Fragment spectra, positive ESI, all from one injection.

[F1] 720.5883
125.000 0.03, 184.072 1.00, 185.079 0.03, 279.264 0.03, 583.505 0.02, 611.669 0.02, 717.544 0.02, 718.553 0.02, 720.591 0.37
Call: Lipid: PC O-32:0 (C40H82NO7P, [M+H]+). Sum composition; the individual chains are not resolved. It comes off at 734 s.
Annotated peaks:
- 184.072 C5H15NO4P+
- 720.591 precursor

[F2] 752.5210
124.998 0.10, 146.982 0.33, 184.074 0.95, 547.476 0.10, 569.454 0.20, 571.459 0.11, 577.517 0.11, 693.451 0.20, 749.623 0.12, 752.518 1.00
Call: The ion is C40H76NNaO8P+. Class: Glycerophospholipids. This ion alone may not settle the call. It comes off at 781 s.
Annotated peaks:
- 146.982 C2H5NaO4P+
- 693.451 C37H67NaO8P+ loss of C3H9N
- 752.518 precursor

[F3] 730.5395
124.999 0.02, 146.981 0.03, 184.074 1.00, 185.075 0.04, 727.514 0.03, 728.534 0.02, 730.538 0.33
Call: The ion is C40H77NO8P+. Class: Glycerophospholipids. It comes off at 778 s.

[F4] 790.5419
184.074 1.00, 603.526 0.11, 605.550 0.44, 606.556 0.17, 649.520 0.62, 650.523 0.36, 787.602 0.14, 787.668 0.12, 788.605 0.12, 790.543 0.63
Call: Precursor ion composition C45H77NO8P+; no structure assigned. It comes off at 526 s.
Annotated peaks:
- 184.074 C5H15NO4P+
- 605.550 C39H73O4+
- 649.520 C43H69O4+
- 650.523 C39H73NO4P+
- 790.543 precursor

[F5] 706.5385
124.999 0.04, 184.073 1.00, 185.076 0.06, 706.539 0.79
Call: Likely formula C38H76NO8P ([M+H]+, ion C38H77NO8P+). Class: Glycerophospholipids. It comes off at 695 s.
Annotated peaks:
- 124.999 C2H6O4P+
- 184.073 C5H15NO4P+
- 706.539 precursor

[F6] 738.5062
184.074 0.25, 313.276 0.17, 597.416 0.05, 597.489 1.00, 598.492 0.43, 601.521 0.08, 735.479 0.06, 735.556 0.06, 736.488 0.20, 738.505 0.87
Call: The ion is C41H73NO8P+. Class: Glycerophospholipids. It comes off at 764 s.
Annotated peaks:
- 184.074 C5H15NO4P+
- 597.489 C39H65O4+
- 601.521 C39H69O4+
- 738.505 precursor

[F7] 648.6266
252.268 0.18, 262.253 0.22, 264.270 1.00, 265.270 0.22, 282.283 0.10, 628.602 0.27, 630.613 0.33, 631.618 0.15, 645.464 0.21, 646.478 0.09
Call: Likely formula C42H81NO3 ([M+H]+, ion C42H82NO3+). Class: Sphingolipids. It comes off at 776 s.
Annotated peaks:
- 252.268 C17H34N+
- 262.253 C18H32N+
- 264.270 C18H34N+
- 630.613 C42H80NO2+ loss of H2O

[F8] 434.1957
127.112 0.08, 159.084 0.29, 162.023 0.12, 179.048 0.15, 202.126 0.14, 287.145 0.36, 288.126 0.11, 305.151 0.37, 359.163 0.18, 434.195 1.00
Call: Likely formula C18H31N3O7S ([M+H]+, ion C18H32N3O7S+). Class: Carboxylic acids and derivatives. It comes off at 288 s.
Candidates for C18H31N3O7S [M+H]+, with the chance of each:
- CCCCCC(=O)CCSCC(NC(=O)CCC(N)C(=O)O)C(=O)NCC(=O)O (in silico), p=19%
- other, p=81%
Annotated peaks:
- 127.112 C8H15O+
- 159.084 C8H15OS+
- 202.126 C10H20NOS+
- 288.126 C13H22NO4S+
- 305.151 C13H25N2O4S+
- 359.163 C16H27N2O5S+ loss of C2H5NO2
- 434.195 precursor

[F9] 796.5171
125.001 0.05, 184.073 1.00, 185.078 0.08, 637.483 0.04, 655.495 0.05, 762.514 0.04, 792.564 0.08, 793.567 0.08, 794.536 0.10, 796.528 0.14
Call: The ion is C43H75NO10P+. Class: Glycerophospholipids. It comes off at 697 s.
Annotated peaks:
- 125.001 C2H6O4P+
- 184.073 C5H15NO4P+
- 655.495 C41H67O6+

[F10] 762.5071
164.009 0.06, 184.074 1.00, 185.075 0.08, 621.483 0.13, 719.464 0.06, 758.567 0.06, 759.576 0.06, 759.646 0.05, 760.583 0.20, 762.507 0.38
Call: The ion is C43H73NO8P+. Class: Glycerophospholipids. It comes off at 652 s.
Annotated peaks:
- 164.009 C4H7NO4P+
- 719.464 C41H68O8P+ loss of C2H5N
- 762.507 precursor

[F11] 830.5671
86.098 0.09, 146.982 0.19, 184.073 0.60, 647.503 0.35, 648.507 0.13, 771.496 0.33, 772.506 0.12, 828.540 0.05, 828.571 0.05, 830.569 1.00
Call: The ion is C46H82NNaO8P+. Class: Glycerophospholipids. It comes off at 718 s.
Annotated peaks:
- 146.982 C2H5NaO4P+
- 771.496 C43H73NaO8P+ loss of C3H9N
- 830.569 precursor

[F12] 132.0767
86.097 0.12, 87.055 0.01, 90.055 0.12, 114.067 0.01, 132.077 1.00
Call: [M+H]+ of C4H9N3O2: Creatine, CN(CC(=O)O)C(=N)N. Class: Carboxylic acids and derivatives. It comes off at 18 s.
Candidates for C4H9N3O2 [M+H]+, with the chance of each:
- Creatine, CN(CC(=O)O)C(=N)N, p=92%
- other, p=8%
Annotated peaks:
- 87.055 C3H7N2O+ loss of CH3NO
- 90.055 C3H8NO2+ loss of CH2N2
- 114.067 C4H8N3O+ loss of H2O
- 132.077 precursor

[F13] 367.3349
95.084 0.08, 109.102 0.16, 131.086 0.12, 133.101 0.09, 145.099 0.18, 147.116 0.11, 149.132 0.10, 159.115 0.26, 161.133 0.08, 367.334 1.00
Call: The ion is C27H43+. Class: Steroids and steroid derivatives. It comes off at 677 s.
Candidates, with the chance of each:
- 7alpha-Hydroxycholesterol, CC(C)CCCC(C)C1CCC2C3C(O)C=C4CC(O)CCC4(C)C3CCC12C as [M+H-2H2O]+, p=15%
- Previtamin D3, CC1=C(C=CC2=CCCC3(C)C2CCC3C(C)CCCC(C)C)CC(O)CC1 as [M+H-H2O]+, p=5%
- 4beta-hydroxy-cholesterol (LMST01010014), CC(C)CCCC(C)C1CCC2C3CC=C4C(O)C(O)CCC4(C)C3CCC12C as [M+H-2H2O]+, p=5%
- other, p=75%
Annotated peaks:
- 109.102 C8H13+
- 131.086 C10H11+
- 133.101 C10H13+
- 147.116 C11H15+
- 149.132 C11H17+
- 159.115 C12H15+
- 161.133 C12H17+
- 367.334 precursor

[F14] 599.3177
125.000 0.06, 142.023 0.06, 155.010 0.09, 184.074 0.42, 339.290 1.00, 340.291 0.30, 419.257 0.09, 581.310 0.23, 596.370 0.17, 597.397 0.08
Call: Ion C28H40FN10O4+; neutral C28H39FN10O4, RDBE 14; structure open. It comes off at 524 s.
Annotated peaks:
- 581.310 C28H38FN10O3+ loss of H2O

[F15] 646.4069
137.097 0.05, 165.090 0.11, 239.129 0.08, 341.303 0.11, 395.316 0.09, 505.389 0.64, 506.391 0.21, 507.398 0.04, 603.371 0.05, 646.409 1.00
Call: The ion is C33H61NO9P+. Class: Glycerophospholipids. It comes off at 617 s.
Annotated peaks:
- 137.097 C9H13O+
- 165.090 C10H13O2+
- 239.129 C13H19O4+
- 341.303 C21H41O3+
- 395.316 C24H43O4+
- 505.389 C31H53O5+
- 507.398 C31H56O3P+
- 646.409 precursor

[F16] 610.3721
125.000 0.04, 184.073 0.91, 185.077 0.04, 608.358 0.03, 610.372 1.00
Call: Likely formula C29H56NO10P ([M+H]+, ion C29H57NO10P+). Class: Glycerophospholipids. It comes off at 524 s.
Annotated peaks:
- 184.073 C5H15NO4P+
- 610.372 precursor

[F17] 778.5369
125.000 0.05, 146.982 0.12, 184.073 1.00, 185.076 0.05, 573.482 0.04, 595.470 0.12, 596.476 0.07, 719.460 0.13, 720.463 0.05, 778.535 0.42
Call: Lipid PC 36:6 (C44H76NO8P, [M+H]+); chains and positions are not fixed. It comes off at 653 s.
Annotated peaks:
- 125.000 C2H6O4P+
- 184.073 C5H15NO4P+
- 719.460 C41H68O8P+ loss of C3H9N
- 778.535 precursor

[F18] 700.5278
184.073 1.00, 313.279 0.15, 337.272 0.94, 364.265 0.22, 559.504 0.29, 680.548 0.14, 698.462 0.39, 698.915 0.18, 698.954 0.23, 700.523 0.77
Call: Tentative composition C39H75NO7P+. Class: Glycerophospholipids. It comes off at 739 s.
Annotated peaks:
- 184.073 C5H15NO4P+
- 337.272 C21H37O3+
- 364.265 C25H34NO+
- 559.504 C37H67O3+
- 700.523 precursor

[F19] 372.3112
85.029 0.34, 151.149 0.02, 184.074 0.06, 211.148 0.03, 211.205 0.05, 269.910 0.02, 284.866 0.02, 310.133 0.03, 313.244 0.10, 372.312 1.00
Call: The ion is C21H42NO4+. Class: Fatty Acyls. It comes off at 483 s.
Annotated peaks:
- 85.029 C4H5O2+
- 151.149 C11H19+
- 211.205 C14H27O+
- 372.312 precursor

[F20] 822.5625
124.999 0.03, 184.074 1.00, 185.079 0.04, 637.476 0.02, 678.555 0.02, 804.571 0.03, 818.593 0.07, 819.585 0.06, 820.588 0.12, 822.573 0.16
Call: Likely formula C46H80NO9P ([M+H]+, ion C46H81NO9P+). Class: Glycerophospholipids. It comes off at 736 s.

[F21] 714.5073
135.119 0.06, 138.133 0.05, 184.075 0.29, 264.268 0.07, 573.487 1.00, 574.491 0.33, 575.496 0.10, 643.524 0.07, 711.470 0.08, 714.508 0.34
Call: The ion is C39H73NO8P+. Class: Glycerophospholipids. It comes off at 766 s.
Annotated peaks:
- 184.075 C12H10NO+
- 264.268 C18H34N+
- 573.487 C37H65O4+
- 714.508 precursor

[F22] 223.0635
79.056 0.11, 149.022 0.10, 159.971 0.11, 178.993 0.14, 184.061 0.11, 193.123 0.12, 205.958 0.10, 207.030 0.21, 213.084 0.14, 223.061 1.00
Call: Unassigned. It comes off at 390 s.

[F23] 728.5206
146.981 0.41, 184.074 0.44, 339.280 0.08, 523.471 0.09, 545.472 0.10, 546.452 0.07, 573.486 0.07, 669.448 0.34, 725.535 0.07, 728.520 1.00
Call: The ion is C38H76NNaO8P+. Class: Glycerophospholipids. This ion alone may not settle the call. It comes off at 692 s.
Annotated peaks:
- 146.981 C2H5NaO4P+
- 669.448 C35H67NaO8P+ loss of C3H9N
- 728.520 precursor

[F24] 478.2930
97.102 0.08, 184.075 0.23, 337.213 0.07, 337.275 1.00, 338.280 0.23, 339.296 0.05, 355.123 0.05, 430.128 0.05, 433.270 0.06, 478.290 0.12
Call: The ion is C23H45NO7P+. Class: Glycerophospholipids. It comes off at 485 s.
Annotated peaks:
- 184.075 C12H10NO+
- 337.213 C16H34O5P+
- 337.275 C21H37O3+
- 433.270 C22H42O6P+ loss of CH3NO
- 478.290 precursor

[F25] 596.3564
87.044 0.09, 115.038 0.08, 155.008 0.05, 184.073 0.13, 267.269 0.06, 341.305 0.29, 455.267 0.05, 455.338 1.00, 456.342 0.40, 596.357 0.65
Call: The ion is C28H55NO10P+. Class: Glycerophospholipids. It comes off at 565 s.
Annotated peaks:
- 87.044 C4H7O2+
- 115.038 C5H7O3+
- 184.073 C5H15NO4P+
- 267.269 C18H35O+
- 341.305 C21H41O3+
- 455.338 C26H47O6+
- 596.357 precursor

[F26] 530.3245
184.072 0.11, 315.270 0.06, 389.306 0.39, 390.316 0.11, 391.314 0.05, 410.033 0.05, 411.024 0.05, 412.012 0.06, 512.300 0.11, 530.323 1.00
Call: The ion is C27H49NO7P+. Class: Glycerophospholipids. It comes off at 527 s.
Annotated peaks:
- 184.072 C5H15NO4P+
- 389.306 C25H41O3+
- 530.323 precursor

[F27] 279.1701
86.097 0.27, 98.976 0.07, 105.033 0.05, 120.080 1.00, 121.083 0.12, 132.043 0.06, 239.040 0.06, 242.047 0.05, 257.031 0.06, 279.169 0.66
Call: Likely formula C15H22N2O3 ([M+H]+, ion C15H23N2O3+). Class: Carboxylic acids and derivatives. It comes off at 252 s.
Annotated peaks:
- 86.097 C5H12N+
- 105.033 C7H5O+
- 120.080 C8H10N+
- 132.043 C8H6NO+
- 279.169 precursor

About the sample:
Source: Mus musculus
Mass spectrometer: maXis
Data set: CalTech murine model autism study
